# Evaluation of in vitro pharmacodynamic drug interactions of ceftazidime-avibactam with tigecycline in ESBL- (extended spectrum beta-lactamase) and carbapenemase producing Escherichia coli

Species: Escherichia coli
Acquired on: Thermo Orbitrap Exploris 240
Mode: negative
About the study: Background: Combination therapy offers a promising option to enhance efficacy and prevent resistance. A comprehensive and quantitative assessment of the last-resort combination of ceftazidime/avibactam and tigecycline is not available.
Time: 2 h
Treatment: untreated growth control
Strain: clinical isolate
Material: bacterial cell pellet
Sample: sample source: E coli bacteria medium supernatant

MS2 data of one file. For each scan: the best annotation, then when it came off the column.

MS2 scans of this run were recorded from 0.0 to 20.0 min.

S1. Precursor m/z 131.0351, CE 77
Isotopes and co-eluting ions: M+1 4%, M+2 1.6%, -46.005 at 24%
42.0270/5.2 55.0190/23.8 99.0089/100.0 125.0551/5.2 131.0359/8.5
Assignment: The ion is C5H7O4-. Eluted at 3.3 min.
Fragment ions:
- 55.0190 C3H3O- loss of C2H4O3
- 99.0089 C4H3O3- loss of CH4O
- 131.0359 C5H7O4- precursor

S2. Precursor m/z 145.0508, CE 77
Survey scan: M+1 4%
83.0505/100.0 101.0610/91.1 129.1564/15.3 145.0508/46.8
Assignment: The ion is C6H9O4-. Eluted at 7.9 min.
Fragment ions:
- 83.0505 C5H7O- loss of CH2O3
- 101.0610 C5H9O2- loss of CO2
- 145.0508 C6H9O4- precursor

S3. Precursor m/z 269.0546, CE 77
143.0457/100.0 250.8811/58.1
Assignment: The ion is C8H14ClN2O6-. This ion alone may not settle the call. Eluted at 5.8 min.
Fragment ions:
- 143.0457 C5H7N2O3-

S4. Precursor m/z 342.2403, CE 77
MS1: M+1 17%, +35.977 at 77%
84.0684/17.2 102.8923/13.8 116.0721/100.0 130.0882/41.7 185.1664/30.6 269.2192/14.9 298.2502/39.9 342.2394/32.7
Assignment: C17H32N3O4-; most likely C17H33N3O4 as [M-H]-. No structure assigned. Eluted at 2.0 min.
Fragment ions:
- 116.0721 C5H10NO2-
- 130.0882 C6H12NO2-
- 185.1664 C10H21N2O-
- 298.2502 C16H32N3O2- loss of CO2
- 342.2394 C17H32N3O4- precursor

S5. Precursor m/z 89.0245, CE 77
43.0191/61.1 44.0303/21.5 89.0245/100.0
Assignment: The ion is C3H5O3-. Eluted at 1.9 min.
Fragment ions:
- 43.0191 C2H3O- loss of CH2O2
- 89.0245 C3H5O3- precursor

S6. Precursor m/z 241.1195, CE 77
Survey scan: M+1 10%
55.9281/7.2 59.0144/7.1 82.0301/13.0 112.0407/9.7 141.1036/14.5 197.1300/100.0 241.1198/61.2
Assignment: C11H17N2O4-; most likely C11H18N2O4 as [M-H]-. No structure assigned. Eluted at 3.8 min.
Fragment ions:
- 59.0144 C2H3O2-
- 82.0301 C4H4NO-
- 112.0407 C5H6NO2-
- 141.1036 C7H13N2O-
- 197.1300 C10H17N2O2- loss of CO2
- 241.1198 C11H17N2O4- precursor
Ranked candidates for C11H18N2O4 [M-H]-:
- Pyroglutamylleucine, CC(C)CC(NC(=O)C1CCC(=O)N1)C(=O)O, p=0.41
- PyroglutamylIsoleucine, CCC(C)C(NC(=O)C1CCC(=O)N1)C(=O)O, p=0.28
- 2-[(5-oxopyrrolidine-2-carbonyl)amino]hexanoic acid, CCCCC(NC(=O)C1CCC(=O)N1)C(=O)O, p=0.05
- not listed, p=0.26

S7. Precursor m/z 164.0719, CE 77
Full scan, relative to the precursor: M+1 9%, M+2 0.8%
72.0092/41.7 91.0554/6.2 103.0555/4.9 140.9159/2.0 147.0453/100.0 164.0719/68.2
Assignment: C9H11NO2, seen as [M-H]-; assigned to Phenylalanine, NC(Cc1ccccc1)C(=O)O. Likely class: Carboxylic acids and derivatives. Eluted at 5.0 min.
Fragment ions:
- 72.0092 C2H2NO2- loss of C7H8
- 91.0554 C7H7- (*Cc1ccccc1)
- 103.0555 C8H7- loss of CH3NO2
- 147.0453 C9H7O2- loss of NH3
- 164.0719 C9H10NO2- precursor
Ranked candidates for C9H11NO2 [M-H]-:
- Phenylalanine, NC(Cc1ccccc1)C(=O)O, p=0.97
- not listed, p=0.03

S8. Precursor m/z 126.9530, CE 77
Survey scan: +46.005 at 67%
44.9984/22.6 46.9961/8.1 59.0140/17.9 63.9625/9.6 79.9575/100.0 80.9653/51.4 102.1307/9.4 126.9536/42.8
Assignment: CH3O3S2-; most likely CH4O3S2 as [M-H]-. No structure assigned. Eluted at 2.2 min.
Fragment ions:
- 44.9984 CHO2- loss of H2OS2
- 46.9961 CH3S- loss of SO3
- 80.9653 HO3S- loss of CH2S
- 126.9536 CH3O3S2- precursor
Ranked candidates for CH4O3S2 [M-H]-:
- sulfanylmethanesulfonic acid, O=S(=O)(O)CS, p=0.38
- sulfosulfanylmethane, CSS(=O)(=O)O, p=0.37
- not listed, p=0.25

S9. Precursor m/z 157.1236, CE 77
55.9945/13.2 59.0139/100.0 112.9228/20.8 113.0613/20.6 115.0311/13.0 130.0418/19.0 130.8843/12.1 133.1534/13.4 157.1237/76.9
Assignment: C9H17O2-; most likely C9H18O2 as [M-H]-. No structure assigned. Eluted at 2.7 min.
Fragment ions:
- 59.0139 C2H3O2- loss of C7H14
- 113.0613 C6H9O2- loss of C3H8
- 157.1237 C9H17O2- precursor
Ranked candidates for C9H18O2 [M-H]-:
- 3,5,5-trimethyl-hexanoic acid, CC(CC(=O)O)CC(C)(C)C, p=0.33
- Heptyl acetate, CCCCCCCOC(C)=O, p=0.03
- not listed, p=0.64

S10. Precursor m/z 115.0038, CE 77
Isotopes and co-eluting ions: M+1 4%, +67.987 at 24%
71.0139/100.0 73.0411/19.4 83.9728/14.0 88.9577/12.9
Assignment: C4H3O4-; most likely C4H4O4 as [M-H]-. No structure assigned. Eluted at 2.9 min.
Fragment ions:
- 71.0139 C3H3O2- loss of CO2
Ranked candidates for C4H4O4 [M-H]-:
- Fumaric acid, O=C(O)C=CC(=O)O, p=0.48
- 2-methyl-3-oxooxirane-2-carboxylic acid, CC1(C(=O)O)OC1=O, p=0.06
- 3-hydroxy-4-oxobut-2-enoic acid, O=CC(O)=CC(=O)O, p=0.05
- not listed, p=0.41

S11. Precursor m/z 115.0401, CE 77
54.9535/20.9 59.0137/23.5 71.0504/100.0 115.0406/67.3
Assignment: C5H7O3-; most likely C5H8O3 as [M-H]-. No structure assigned. Eluted at 4.8 min.
Fragment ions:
- 59.0137 C2H3O2- loss of C3H4O
- 71.0504 C4H7O- loss of CO2
- 115.0406 C5H7O3- precursor
Ranked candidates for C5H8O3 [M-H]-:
- 3-Oxopentanoic acid, CCC(=O)CC(=O)O, p=0.29
- 5-oxopentanoate, O=CCCCC(=O)O, p=0.08
- alpha-Ketoisovaleric acid, CC(C)C(=O)C(=O)O, p=0.05
- not listed, p=0.58

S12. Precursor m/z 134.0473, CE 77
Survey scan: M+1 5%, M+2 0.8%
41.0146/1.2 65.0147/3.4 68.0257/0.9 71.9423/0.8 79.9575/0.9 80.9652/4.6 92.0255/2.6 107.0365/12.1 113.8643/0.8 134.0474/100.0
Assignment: C5H5N5, seen as [M-H]-; assigned to Adenine, Nc1nc[nH]c2ncnc1-2. Eluted at 2.3 min.
Fragment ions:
- 65.0147 C3HN2- loss of C2H3N3
- 92.0255 C4H2N3- loss of CH2N2
- 107.0365 C4H3N4- loss of HCN
- 134.0474 C5H4N5- precursor
Ranked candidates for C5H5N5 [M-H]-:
- Adenine, Nc1nc[nH]c2ncnc1-2, p=0.91
- not listed, p=0.09

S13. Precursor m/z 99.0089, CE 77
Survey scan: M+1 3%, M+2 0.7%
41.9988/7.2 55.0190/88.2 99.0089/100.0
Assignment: C4H3O3-; most likely C4H4O3 as [M-H]-. No structure assigned. Eluted at 3.3 min.
Fragment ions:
- 55.0190 C3H3O- loss of CO2
- 99.0089 C4H3O3- precursor
Ranked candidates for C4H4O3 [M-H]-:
- Succinic anhydride, O=C1CCC(=O)O1, p=0.33
- 4-oxobut-3-enoic acid, O=C=CCC(=O)O, p=0.05
- 3-methyloxirene-2-carboxylic acid, CC1=C(C(=O)O)O1, p=0.04
- 2H-oxete-3-carboxylic acid, O=C(O)C1=COC1, p=0.04
- not listed, p=0.54

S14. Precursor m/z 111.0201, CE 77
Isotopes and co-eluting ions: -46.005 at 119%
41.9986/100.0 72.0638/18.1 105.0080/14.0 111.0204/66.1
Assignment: The ion is C4H3N2O2-. Eluted at 5.9 min.
Fragment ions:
- 41.9986 CNO- loss of C3H3NO
- 111.0204 C4H3N2O2- precursor

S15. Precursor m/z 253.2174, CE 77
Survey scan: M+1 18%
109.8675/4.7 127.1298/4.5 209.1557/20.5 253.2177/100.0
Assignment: The ion is C16H29O2-. May be an in-source fragment. Eluted at 1.8 min.
Fragment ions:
- 209.1557 C13H21O2- loss of C3H8
- 253.2177 C16H29O2- precursor

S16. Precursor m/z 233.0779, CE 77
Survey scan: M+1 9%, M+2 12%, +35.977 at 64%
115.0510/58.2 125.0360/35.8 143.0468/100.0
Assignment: The ion is C8H13N2O6-. Eluted at 5.9 min.
Fragment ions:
- 115.0510 C4H7N2O2-
- 125.0360 C5H5N2O2-
- 143.0468 C5H7N2O3- loss of C3H6O3

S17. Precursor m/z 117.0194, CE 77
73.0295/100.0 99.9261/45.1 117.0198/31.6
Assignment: The ion is C4H5O4-. Eluted at 8.8 min.
Fragment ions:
- 73.0295 C3H5O2- loss of CO2
- 117.0198 C4H5O4- precursor

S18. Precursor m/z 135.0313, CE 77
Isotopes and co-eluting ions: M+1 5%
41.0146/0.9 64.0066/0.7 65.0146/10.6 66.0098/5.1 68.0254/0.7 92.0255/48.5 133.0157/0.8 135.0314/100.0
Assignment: The ion is C5H3N4O-. Likely class: Imidazopyrimidines. Eluted at 2.8 min.
Fragment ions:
- 65.0146 C3HN2- loss of C2H2N2O
- 92.0255 C4H2N3- loss of HNCO
- 135.0314 C5H3N4O- precursor

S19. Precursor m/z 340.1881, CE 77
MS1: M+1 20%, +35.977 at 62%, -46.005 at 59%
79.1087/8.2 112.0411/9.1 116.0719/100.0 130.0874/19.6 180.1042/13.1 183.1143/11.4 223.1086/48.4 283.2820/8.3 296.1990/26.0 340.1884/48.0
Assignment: The ion is C16H26N3O5-. Eluted at 2.8 min.
Fragment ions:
- 112.0411 C5H6NO2-
- 116.0719 C5H10NO2-
- 130.0874 C6H12NO2-
- 183.1143 C9H15N2O2-
- 223.1086 C11H15N2O3-
- 296.1990 C15H26N3O3- loss of CO2
- 340.1884 C16H26N3O5- precursor

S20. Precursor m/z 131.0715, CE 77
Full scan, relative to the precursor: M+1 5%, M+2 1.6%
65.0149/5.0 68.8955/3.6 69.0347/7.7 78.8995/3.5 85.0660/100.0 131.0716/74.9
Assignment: The ion is C6H11O3-. Eluted at 2.3 min.
Fragment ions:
- 69.0347 C4H5O- loss of C2H6O2
- 85.0660 C5H9O- loss of CH2O2
- 131.0716 C6H11O3- precursor
